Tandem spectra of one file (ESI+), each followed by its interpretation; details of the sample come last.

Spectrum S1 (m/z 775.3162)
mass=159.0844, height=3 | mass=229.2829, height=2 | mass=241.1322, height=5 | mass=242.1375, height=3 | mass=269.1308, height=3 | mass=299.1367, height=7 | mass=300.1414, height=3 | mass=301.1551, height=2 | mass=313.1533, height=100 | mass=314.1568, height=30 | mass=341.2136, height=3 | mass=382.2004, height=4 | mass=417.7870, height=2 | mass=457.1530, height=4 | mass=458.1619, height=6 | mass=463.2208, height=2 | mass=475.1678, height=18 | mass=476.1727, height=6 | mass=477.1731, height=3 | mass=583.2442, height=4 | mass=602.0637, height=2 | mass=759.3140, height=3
C40H47N4O12+; most likely C40H46N4O12 as [M+H]+. No structure assigned. Likely class: Tetrapyrroles and derivatives. It comes off at 4.7 min.
Fragment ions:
241.1322 C15H17N2O+
299.1367 C17H19N2O3+
313.1533 C18H21N2O3+
458.1619 C20H28NO11+

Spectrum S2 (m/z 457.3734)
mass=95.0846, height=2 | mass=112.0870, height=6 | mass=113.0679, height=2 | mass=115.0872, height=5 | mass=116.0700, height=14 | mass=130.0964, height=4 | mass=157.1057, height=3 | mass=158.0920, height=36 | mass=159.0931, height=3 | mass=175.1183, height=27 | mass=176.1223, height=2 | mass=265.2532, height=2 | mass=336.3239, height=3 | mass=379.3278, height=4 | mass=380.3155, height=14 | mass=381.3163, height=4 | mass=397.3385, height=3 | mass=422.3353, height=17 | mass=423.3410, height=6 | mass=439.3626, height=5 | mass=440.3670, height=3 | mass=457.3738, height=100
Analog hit: FA 18:1 amide of arginine | [M+H]+ | delta +18.0106 | +H2O. Ion formula C24H49N4O4+. Suggests water added: a hydrated form, or a less dehydrated ion of the same compound. The formula is firmer than the structure. It comes off at 4.7 min.
Fragment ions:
95.0846 C7H11+
112.0870 C5H10N3+
116.0700 C5H10NO2+
130.0964 C5H12N3O+
158.0920 C6H12N3O2+
175.1183 C6H15N4O2+
336.3239 C22H42NO+
379.3278 C18H43N4O4+ (C6H6 lost)
380.3155 C23H42NO3+ (CH7N3O lost)
397.3385 C23H45N2O3+ (CH4N2O lost)
422.3353 C24H44N3O3+ (H2O + NH3 lost)
439.3626 C24H47N4O3+ (H2O lost)
457.3738 precursor

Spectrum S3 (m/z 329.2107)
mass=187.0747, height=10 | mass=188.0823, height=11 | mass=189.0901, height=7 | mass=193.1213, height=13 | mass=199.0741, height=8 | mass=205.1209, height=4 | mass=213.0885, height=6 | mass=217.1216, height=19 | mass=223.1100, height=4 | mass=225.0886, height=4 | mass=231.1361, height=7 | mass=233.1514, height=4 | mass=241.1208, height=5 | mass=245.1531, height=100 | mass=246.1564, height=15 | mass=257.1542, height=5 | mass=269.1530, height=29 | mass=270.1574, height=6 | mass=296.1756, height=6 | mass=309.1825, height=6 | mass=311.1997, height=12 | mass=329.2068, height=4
The ion is C21H29O3+. It comes off at 4.8 min.
Fragment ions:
187.0747 C12H11O2+
188.0823 C12H12O2+•
189.0901 C12H13O2+
193.1213 C12H17O2+
199.0741 C13H11O2+
205.1209 C13H17O2+
213.0885 C14H13O2+
217.1216 C14H17O2+
231.1361 C15H19O2+ (C6H10O lost)
241.1208 C16H17O2+ (C5H12O lost)
245.1531 C16H21O2+ (C5H8O lost)
257.1542 C17H21O2+ (C4H8O lost)
269.1530 C18H21O2+ (C3H8O lost)
311.1997 C21H27O2+ (H2O lost)
329.2068 precursor

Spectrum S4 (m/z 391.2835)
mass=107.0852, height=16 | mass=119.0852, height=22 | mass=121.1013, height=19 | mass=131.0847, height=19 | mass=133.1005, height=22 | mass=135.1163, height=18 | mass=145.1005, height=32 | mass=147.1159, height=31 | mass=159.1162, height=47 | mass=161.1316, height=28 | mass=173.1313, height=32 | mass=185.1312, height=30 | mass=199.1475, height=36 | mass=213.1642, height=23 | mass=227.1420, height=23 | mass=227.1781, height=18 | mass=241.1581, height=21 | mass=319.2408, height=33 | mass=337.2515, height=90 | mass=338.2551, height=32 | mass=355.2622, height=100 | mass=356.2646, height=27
The ion is C24H39O4+. Likely class: Steroids and steroid derivatives. It comes off at 4.8 min.
Fragment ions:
107.0852 C8H11+
119.0852 C9H11+
121.1013 C9H13+
131.0847 C10H11+
133.1005 C10H13+
135.1163 C10H15+
145.1005 C11H13+
147.1159 C11H15+
159.1162 C12H15+
161.1316 C12H17+
173.1313 C13H17+
185.1312 C14H17+
199.1475 C15H19+
213.1642 C16H21+
227.1781 C17H23+
319.2408 C24H31+ (H8O4 lost)
337.2515 C24H33O+ (3 H2O lost)
355.2622 C24H35O2+ (2 H2O lost)

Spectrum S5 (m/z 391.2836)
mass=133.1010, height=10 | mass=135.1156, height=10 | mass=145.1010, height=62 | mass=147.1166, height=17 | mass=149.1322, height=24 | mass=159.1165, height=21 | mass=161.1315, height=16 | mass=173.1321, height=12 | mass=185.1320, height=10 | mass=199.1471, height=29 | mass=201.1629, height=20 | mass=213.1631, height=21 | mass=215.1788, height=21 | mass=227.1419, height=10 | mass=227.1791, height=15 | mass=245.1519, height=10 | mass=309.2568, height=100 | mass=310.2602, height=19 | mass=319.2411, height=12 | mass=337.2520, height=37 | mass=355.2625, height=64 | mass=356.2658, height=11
C24H38O4, seen as [M+H]+. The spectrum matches 12-Ketolithocholic acid, C12CCC3C(CC(=O)C4(C)C(C(C)CCC(=O)O)CCC34)C1(C)CCC(O)C2 (MSI level 2). It comes off at 4.8 min.
Fragment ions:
133.1010 C10H13+
135.1156 C10H15+
145.1010 C11H13+
147.1166 C11H15+
149.1322 C11H17+
159.1165 C12H15+
161.1315 C12H17+
173.1321 C13H17+
185.1320 C14H17+
199.1471 C15H19+
201.1629 C15H21+
213.1631 C16H21+
215.1788 C16H23+
227.1791 C17H23+
245.1519 C16H21O2+
309.2568 C23H33+ (CH6O4 lost)
319.2411 C24H31+ (H8O4 lost)
337.2520 C24H33O+ (3 H2O lost)
355.2625 C24H35O2+ (2 H2O lost)

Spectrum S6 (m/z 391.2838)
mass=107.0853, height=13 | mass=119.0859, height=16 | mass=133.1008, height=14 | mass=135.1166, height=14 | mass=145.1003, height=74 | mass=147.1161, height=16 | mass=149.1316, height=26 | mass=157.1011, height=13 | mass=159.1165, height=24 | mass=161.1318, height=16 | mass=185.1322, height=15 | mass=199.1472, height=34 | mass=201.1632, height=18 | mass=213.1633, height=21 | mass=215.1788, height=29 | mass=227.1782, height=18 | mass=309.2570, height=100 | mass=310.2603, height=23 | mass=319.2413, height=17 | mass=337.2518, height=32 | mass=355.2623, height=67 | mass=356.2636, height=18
[M+H]+ of 12-Ketolithocholic acid (C24H38O4); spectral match. CC(CCC(=O)O)C1CCC2C3CCC4CC(O)CCC4(C)C3CC(=O)C12C. It comes off at 4.9 min.
Fragment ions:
107.0853 C8H11+
119.0859 C9H11+
133.1008 C10H13+
135.1166 C10H15+
145.1003 C11H13+
147.1161 C11H15+
149.1316 C11H17+
157.1011 C12H13+
159.1165 C12H15+
161.1318 C12H17+
185.1322 C14H17+
199.1472 C15H19+
201.1632 C15H21+
213.1633 C16H21+
215.1788 C16H23+
227.1782 C17H23+
309.2570 C23H33+ (CH6O4 lost)
319.2413 C24H31+ (H8O4 lost)
337.2518 C24H33O+ (3 H2O lost)
355.2623 C24H35O2+ (2 H2O lost)

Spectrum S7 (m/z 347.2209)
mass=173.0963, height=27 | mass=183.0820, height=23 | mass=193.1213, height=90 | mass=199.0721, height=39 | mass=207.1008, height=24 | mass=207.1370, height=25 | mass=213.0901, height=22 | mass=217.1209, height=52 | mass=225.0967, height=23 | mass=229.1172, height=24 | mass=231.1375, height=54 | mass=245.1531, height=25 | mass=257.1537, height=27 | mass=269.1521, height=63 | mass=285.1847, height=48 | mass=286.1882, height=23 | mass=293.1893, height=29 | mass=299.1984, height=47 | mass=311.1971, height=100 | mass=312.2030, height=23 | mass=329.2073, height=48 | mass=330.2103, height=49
The ion is C21H31O4+. It comes off at 4.9 min.
Fragment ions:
173.0963 C12H13O+
193.1213 C12H17O2+
207.1008 C12H15O3+
207.1370 C13H19O2+
217.1209 C14H17O2+
231.1375 C15H19O2+
245.1531 C16H21O2+
257.1537 C17H21O2+ (C4H10O2 lost)
269.1521 C18H21O2+ (C3H10O2 lost)
285.1847 C19H25O2+ (C2H6O2 lost)
293.1893 C21H25O+ (3 H2O lost)
299.1984 C20H27O2+ (CH4O2 lost)
311.1971 C21H27O2+ (2 H2O lost)
329.2073 C21H29O3+ (H2O lost)

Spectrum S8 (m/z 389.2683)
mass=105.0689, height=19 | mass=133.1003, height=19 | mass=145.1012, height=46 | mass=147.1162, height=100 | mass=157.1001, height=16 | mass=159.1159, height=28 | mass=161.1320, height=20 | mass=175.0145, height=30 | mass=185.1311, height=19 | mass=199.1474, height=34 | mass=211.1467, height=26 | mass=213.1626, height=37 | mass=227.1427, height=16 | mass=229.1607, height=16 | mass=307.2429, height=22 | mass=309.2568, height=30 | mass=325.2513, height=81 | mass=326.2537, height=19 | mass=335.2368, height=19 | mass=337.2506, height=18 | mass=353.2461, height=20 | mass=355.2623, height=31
The ion is C24H37O4+. Likely class: Steroids and steroid derivatives. It comes off at 5.0 min.
Fragment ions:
105.0689 C8H9+
133.1003 C10H13+
145.1012 C11H13+
147.1162 C11H15+
157.1001 C12H13+
159.1159 C12H15+
161.1320 C12H17+
185.1311 C14H17+
199.1474 C15H19+
211.1467 C16H19+
213.1626 C16H21+
227.1427 C16H19O+
309.2568 C23H33+ (CH4O4 lost)
325.2513 C23H33O+ (CH2O2 + H2O lost)
335.2368 C24H31O+ (3 H2O lost)
353.2461 C24H33O2+ (2 H2O lost)

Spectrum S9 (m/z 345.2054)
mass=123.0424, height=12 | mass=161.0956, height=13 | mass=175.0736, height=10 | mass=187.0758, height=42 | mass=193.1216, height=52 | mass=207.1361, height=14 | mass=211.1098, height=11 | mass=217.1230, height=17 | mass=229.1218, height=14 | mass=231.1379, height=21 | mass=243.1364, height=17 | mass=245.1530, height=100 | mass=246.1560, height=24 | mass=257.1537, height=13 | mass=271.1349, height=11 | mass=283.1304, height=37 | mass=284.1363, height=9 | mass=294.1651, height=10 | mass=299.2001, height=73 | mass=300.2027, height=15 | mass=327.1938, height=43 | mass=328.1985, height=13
The ion is C21H29O4+. It comes off at 5.2 min.
Fragment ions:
123.0424 C7H7O2+
161.0956 C11H13O+
175.0736 C11H11O2+
187.0758 C12H11O2+
193.1216 C12H17O2+
207.1361 C13H19O2+
211.1098 C15H15O+
229.1218 C15H17O2+
231.1379 C15H19O2+
243.1364 C16H19O2+
245.1530 C16H21O2+
257.1537 C17H21O2+ (C4H8O2 lost)
283.1304 C18H19O3+ (C3H10O lost)
299.2001 C20H27O2+ (CH2O2 lost)
327.1938 C21H27O3+ (H2O lost)

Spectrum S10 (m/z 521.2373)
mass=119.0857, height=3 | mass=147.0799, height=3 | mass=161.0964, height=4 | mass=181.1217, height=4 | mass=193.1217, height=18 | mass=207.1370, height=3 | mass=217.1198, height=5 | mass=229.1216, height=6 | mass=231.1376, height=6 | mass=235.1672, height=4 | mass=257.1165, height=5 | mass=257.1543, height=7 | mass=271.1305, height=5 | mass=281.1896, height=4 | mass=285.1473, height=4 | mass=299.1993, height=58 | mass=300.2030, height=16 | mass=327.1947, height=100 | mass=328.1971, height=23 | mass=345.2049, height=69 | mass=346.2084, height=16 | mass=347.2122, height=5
C27H37O10+; most likely C27H36O10 as [M+H]+. No structure assigned. It comes off at 5.2 min.
Chance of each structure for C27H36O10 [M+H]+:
CCCCCc1cc(O)c2c(c1)OC(C)(C)C1CCC(C(=O)OC3OC(C(=O)O)C(O)C(O)C3O)=CC21, p=42%
CCCCCc1cc(OC2OC(C(=O)O)C(O)C(O)C2O)c2c(c1)OC(C)(C)C1CCC(C(=O)O)=CC21, p=5%
not listed, p=53%
Fragment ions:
181.1217 C11H17O2+
193.1217 C12H17O2+
217.1198 C14H17O2+
229.1216 C15H17O2+
231.1376 C15H19O2+
235.1672 C15H23O2+
257.1165 C16H17O3+
271.1305 C17H19O3+
281.1896 C20H25O+
299.1993 C20H27O2+
327.1947 C21H27O3+
345.2049 C21H29O4+

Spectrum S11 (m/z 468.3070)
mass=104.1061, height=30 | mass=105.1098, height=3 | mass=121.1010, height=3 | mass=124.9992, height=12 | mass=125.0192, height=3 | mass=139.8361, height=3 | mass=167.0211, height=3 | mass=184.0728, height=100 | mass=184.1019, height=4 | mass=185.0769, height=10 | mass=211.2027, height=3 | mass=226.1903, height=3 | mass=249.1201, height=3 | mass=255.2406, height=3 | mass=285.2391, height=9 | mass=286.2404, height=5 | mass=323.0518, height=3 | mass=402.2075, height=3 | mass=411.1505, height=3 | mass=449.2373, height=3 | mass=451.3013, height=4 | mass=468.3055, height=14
LPC 14:0, C22H46NO7P, [M+H]+; lysophosphatidylcholine by its class-specific fragments. It comes off at 5.2 min.
Fragment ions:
104.1061 C5H14NO+
124.9992 C2H6O4P+
184.0728 C5H15NO4P+
285.2391 C17H33O3+
468.3055 precursor

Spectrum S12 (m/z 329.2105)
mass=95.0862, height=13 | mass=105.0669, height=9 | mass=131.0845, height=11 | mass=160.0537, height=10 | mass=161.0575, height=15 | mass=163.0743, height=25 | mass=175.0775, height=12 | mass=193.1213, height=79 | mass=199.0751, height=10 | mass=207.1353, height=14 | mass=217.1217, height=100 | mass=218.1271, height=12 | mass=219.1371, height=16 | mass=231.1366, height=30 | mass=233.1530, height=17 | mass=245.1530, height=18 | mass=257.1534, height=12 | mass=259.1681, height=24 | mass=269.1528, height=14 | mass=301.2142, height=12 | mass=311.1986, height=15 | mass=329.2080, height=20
The ion is C21H29O3+. It comes off at 5.3 min.
Fragment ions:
95.0862 C7H11+
131.0845 C10H11+
163.0743 C10H11O2+
193.1213 C12H17O2+
199.0751 C13H11O2+
207.1353 C13H19O2+
217.1217 C14H17O2+
219.1371 C14H19O2+
231.1366 C15H19O2+ (C6H10O lost)
233.1530 C15H21O2+ (C6H8O lost)
245.1530 C16H21O2+ (C5H8O lost)
257.1534 C17H21O2+ (C4H8O lost)
259.1681 C17H23O2+ (C4H6O lost)
269.1528 C18H21O2+ (C3H8O lost)
301.2142 C20H29O2+ (CO lost)
311.1986 C21H27O2+ (H2O lost)
329.2080 precursor

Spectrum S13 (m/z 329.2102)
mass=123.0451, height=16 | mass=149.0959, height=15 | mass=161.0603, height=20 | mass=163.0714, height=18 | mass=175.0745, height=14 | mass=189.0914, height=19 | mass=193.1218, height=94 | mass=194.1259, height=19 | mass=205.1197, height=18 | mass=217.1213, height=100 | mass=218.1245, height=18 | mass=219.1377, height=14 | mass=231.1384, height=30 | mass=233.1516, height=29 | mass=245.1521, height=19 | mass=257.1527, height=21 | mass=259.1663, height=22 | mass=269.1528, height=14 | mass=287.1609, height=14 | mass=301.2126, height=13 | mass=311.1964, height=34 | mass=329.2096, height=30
The ion is C21H29O3+. It comes off at 5.3 min.
Fragment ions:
149.0959 C10H13O+
175.0745 C11H11O2+
189.0914 C12H13O2+
193.1218 C12H17O2+
205.1197 C13H17O2+
217.1213 C14H17O2+
219.1377 C14H19O2+
231.1384 C15H19O2+ (C6H10O lost)
233.1516 C15H21O2+ (C6H8O lost)
245.1521 C16H21O2+ (C5H8O lost)
257.1527 C17H21O2+ (C4H8O lost)
259.1663 C17H23O2+ (C4H6O lost)
269.1528 C18H21O2+ (C3H8O lost)
287.1609 C18H23O3+ (C3H6 lost)
301.2126 C20H29O2+ (CO lost)
311.1964 C21H27O2+ (H2O lost)
329.2096 precursor

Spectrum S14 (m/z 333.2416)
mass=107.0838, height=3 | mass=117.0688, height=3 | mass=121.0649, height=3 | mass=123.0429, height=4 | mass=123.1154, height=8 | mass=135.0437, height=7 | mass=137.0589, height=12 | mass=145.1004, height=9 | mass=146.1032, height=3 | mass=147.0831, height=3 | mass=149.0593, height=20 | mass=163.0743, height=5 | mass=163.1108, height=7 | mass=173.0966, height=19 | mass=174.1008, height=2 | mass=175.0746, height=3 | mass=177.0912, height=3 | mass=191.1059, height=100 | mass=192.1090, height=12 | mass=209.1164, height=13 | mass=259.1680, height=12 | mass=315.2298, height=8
C21H33O3+; most likely C21H32O3 as [M+H]+. No structure assigned. It comes off at 5.6 min.
Chance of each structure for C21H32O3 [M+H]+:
CCC(O)CCc1cc(O)c(CC=C(C)CCC=C(C)C)c(O)c1 (in silico), p=9%
CC(C)=CCCC(C)=CCc1c(O)cc(CCCCCO)cc1O, p=5%
CCC(O)CCc1cc(O)c2c(c1)OC1(C)CCCC(C)(C)C1C2 (in silico), p=3%
not listed, p=83%
Fragment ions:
123.0429 C7H7O2+
123.1154 C9H15+
135.0437 C8H7O2+
137.0589 C8H9O2+
145.1004 C11H13+
149.0593 C9H9O2+
163.0743 C10H11O2+
163.1108 C11H15O+
191.1059 C12H15O2+
209.1164 C12H17O3+
259.1680 C17H23O2+ (C4H10O lost)
315.2298 C21H31O2+ (H2O lost)

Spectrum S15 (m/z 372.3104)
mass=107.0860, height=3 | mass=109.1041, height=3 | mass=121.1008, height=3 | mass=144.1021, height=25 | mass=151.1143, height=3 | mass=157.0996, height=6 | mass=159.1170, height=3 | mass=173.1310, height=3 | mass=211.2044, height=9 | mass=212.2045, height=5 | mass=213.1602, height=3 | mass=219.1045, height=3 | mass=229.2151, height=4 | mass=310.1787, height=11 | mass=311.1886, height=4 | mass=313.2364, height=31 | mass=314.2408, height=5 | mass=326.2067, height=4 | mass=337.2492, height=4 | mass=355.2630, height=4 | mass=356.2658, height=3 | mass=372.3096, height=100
The ion is C21H42NO4+. It comes off at 5.8 min.
Fragment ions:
107.0860 C8H11+
121.1008 C9H13+
144.1021 C7H14NO2+
157.0996 C12H13+
159.1170 C12H15+
173.1310 C13H17+
211.2044 C14H27O+
229.2151 C14H29O2+
313.2364 C18H33O4+ (C3H9N lost)
372.3096 precursor

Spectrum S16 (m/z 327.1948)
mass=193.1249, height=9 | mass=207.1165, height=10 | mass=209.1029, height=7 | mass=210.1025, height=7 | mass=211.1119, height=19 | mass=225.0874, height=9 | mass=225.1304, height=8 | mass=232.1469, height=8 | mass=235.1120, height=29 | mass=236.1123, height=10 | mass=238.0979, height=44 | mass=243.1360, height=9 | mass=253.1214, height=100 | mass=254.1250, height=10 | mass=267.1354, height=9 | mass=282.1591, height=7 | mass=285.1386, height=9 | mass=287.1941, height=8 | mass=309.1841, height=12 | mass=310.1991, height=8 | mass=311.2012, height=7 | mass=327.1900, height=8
The ion is C21H27O3+. It comes off at 5.8 min.
Fragment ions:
207.1165 C16H15+
211.1119 C15H15O+
238.0979 C16H14O2+•
243.1360 C16H19O2+ (C5H8O lost)
253.1214 C17H17O2+ (C4H10O lost)
267.1354 C18H19O2+ (C3H8O lost)
309.1841 C21H25O2+ (H2O lost)
327.1900 precursor

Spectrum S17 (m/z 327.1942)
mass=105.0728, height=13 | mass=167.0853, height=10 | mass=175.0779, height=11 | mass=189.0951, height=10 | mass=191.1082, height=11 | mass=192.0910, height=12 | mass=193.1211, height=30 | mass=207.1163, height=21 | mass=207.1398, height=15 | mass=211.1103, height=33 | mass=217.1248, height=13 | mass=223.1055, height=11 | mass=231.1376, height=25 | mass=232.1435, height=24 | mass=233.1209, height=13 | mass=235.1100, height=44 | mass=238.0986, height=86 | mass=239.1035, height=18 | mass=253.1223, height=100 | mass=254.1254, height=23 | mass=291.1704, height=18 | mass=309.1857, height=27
The ion is C21H27O3+. It comes off at 5.8 min.
Chance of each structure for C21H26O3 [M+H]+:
11-Hydroxycannabinol, CCCCCc1cc(O)c2c(c1)OC(C)(C)c1ccc(CO)cc1-2, p=14%
8-hydroxycannabinol, CCCCCc1cc(O)c2c(c1)OC(C)(C)c1cc(O)c(C)cc1-2, p=12%
3-(1-hydroxypentyl)-6,6,9-trimethylbenzo[c]chromen-1-ol, CCCCC(O)c1cc(O)c2c(c1)OC(C)(C)c1ccc(C)cc1-2, p=10%
not listed, p=64%
Fragment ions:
167.0853 C13H11+
192.0910 C15H12+•
193.1211 C12H17O2+
207.1163 C16H15+
211.1103 C15H15O+
231.1376 C15H19O2+ (C6H8O lost)
232.1435 C15H20O2+•
238.0986 C16H14O2+•
253.1223 C17H17O2+ (C4H10O lost)

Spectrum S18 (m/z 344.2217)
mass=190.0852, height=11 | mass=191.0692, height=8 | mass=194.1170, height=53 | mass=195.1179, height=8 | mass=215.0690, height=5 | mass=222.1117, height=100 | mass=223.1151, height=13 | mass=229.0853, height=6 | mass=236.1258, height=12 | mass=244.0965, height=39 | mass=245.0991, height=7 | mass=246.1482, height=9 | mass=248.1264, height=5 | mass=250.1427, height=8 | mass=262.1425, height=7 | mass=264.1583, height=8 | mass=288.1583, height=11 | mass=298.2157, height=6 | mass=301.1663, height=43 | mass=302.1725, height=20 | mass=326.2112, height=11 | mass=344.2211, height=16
C21H30NO3+; most likely C21H29NO3 as [M+H]+. No structure assigned. It comes off at 6.0 min.
Chance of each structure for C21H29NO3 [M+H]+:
C=C(C)C1CCC(C)=CC1c1c(O)cc(CCCCC)c(N=O)c1O, p=42%
not listed, p=58%
Fragment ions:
190.0852 C11H12NO2+
191.0692 C11H11O3+
194.1170 C11H16NO2+
215.0690 C13H11O3+
222.1117 C12H16NO3+
229.0853 C14H13O3+
236.1258 C13H18NO3+
244.0965 C14H14NO3+
246.1482 C15H20NO2+ (C6H10O lost)
248.1264 C14H18NO3+ (C7H12 lost)
250.1427 C14H20NO3+ (C7H10 lost)
262.1425 C15H20NO3+ (C6H10 lost)
264.1583 C15H22NO3+ (C6H8 lost)
288.1583 C17H22NO3+ (C4H8 lost)
298.2157 C20H28NO+ (CH2O2 lost)
301.1663 C18H23NO3+•
326.2112 C21H28NO2+ (H2O lost)
344.2211 precursor

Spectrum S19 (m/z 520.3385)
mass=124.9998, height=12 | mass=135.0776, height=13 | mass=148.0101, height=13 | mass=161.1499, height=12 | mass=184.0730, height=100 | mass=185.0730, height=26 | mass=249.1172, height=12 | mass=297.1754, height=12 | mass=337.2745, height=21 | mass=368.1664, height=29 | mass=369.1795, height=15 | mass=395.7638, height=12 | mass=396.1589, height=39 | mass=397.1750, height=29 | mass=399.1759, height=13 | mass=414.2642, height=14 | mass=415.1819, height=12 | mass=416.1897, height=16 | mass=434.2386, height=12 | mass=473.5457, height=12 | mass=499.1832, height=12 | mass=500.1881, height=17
[M+H]+ of LPC 18:2, C26H50NO7P (rule-based lipid annotation). It comes off at 6.0 min.
Fragment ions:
124.9998 C2H6O4P+
184.0730 C5H15NO4P+

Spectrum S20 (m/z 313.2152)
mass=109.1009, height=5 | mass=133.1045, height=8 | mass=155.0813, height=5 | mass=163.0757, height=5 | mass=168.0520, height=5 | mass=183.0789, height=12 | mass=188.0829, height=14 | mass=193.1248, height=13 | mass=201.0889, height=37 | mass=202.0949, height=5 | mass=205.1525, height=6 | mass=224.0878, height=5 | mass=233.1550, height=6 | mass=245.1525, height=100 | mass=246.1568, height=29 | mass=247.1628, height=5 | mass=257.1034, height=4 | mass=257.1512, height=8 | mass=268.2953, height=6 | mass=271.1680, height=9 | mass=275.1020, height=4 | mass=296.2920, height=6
The ion is C21H29O2+. It comes off at 6.0 min.
Fragment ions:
109.1009 C8H13+
163.0757 C10H11O2+
183.0789 C13H11O+
188.0829 C12H12O2+•
201.0889 C13H13O2+
245.1525 C16H21O2+ (C5H8 lost)
257.1512 C17H21O2+ (C4H8 lost)
271.1680 C18H23O2+ (C3H6 lost)

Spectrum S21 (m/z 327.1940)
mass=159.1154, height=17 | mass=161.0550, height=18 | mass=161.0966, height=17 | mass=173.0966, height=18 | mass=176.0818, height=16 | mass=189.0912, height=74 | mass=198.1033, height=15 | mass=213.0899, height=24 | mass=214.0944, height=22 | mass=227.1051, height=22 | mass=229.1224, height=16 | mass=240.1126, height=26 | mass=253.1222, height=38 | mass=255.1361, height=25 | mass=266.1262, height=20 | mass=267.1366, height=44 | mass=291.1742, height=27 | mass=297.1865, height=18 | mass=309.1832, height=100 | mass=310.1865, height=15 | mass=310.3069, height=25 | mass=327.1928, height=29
The ion is C21H27O3+. It comes off at 6.0 min.
Fragment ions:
159.1154 C12H15+
176.0818 C11H12O2+•
189.0912 C12H13O2+
198.1033 C14H14O+•
213.0899 C14H13O2+
227.1051 C15H15O2+
229.1224 C15H17O2+ (C6H10O lost)
240.1126 C16H16O2+•
253.1222 C17H17O2+ (C4H10O lost)
255.1361 C17H19O2+ (C4H8O lost)
267.1366 C18H19O2+ (C3H8O lost)
291.1742 C21H23O+ (2 H2O lost)
309.1832 C21H25O2+ (H2O lost)
327.1928 precursor

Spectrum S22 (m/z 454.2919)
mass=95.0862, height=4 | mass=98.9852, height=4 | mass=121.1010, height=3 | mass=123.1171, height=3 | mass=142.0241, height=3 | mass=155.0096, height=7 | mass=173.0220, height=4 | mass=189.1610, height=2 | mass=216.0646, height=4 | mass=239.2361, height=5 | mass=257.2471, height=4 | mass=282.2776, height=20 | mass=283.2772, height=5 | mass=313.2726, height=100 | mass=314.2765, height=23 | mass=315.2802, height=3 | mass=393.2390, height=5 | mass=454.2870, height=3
Fragments are those of a lysophosphatidylethanolamine. Mass fits LPE 16:0, C21H44NO7P, as [M+H]+. It comes off at 6.2 min.
Fragment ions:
155.0096 C3H8O5P+
239.2361 C16H31O+
257.2471 C16H33O2+
282.2776 C18H36NO+
313.2726 C19H37O3+
393.2390 C19H38O6P+ (C2H7NO lost)
454.2870 precursor

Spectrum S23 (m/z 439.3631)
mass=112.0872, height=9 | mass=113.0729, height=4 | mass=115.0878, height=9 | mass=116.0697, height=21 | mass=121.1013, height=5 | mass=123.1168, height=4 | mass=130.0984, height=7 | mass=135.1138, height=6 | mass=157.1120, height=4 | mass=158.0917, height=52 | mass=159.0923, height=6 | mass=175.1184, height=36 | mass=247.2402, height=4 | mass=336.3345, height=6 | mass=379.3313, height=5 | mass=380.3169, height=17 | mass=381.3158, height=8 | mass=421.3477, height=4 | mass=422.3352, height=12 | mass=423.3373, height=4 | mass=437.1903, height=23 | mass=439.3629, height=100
C24H47N4O3+; most likely C24H46N4O3 as [M+H]+. No structure assigned. Likely class: Carboxylic acids and derivatives. It comes off at 6.2 min.
Fragment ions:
112.0872 C5H10N3+
116.0697 C5H10NO2+
121.1013 C9H13+
123.1168 C9H15+
158.0917 C6H12N3O2+
175.1184 C6H15N4O2+
247.2402 C18H31+
336.3345 C21H42N3+
379.3313 C23H43N2O2+ (CH4N2O lost)
422.3352 C24H44N3O3+ (NH3 lost)
439.3629 precursor

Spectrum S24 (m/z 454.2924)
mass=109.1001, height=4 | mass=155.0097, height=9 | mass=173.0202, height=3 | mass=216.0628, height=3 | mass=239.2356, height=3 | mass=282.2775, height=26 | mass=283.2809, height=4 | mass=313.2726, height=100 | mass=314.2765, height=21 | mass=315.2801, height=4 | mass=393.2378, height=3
Level 3: LPE 16:0 | C21H44NO7P | [M+H]+. The spectrum gives chain length, not branching or attachment site. It comes off at 6.2 min.
Fragment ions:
155.0097 C3H8O5P+
282.2775 C18H36NO+
313.2726 C19H37O3+

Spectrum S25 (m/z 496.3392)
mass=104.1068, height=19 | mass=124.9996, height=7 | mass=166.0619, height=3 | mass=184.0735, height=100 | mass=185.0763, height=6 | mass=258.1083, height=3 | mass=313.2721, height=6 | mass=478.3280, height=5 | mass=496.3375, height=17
Fragments are those of a lysophosphatidylcholine. Mass fits LPC 16:0, C24H50NO7P, as [M+H]+. It comes off at 6.3 min.
Fragment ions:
104.1068 C5H14NO+
124.9996 C2H6O4P+
313.2721 C19H37O3+
478.3280 C24H49NO6P+ (H2O lost)
496.3375 precursor

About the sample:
Organism: Homo sapiens
Mass spectrometer: maXis
Preparation in this study: C18 reversed-phase LC-MS/MS, positive polarity, maXis instrument.
Method: C18 LC-MS/MS, positive mode, maXis
Clinical group: inflammatory bowel disease
Material: stool
Dataset: IBD Biobank Stool Samples - C18-LC-MS/MS Positive Polarity
Accession: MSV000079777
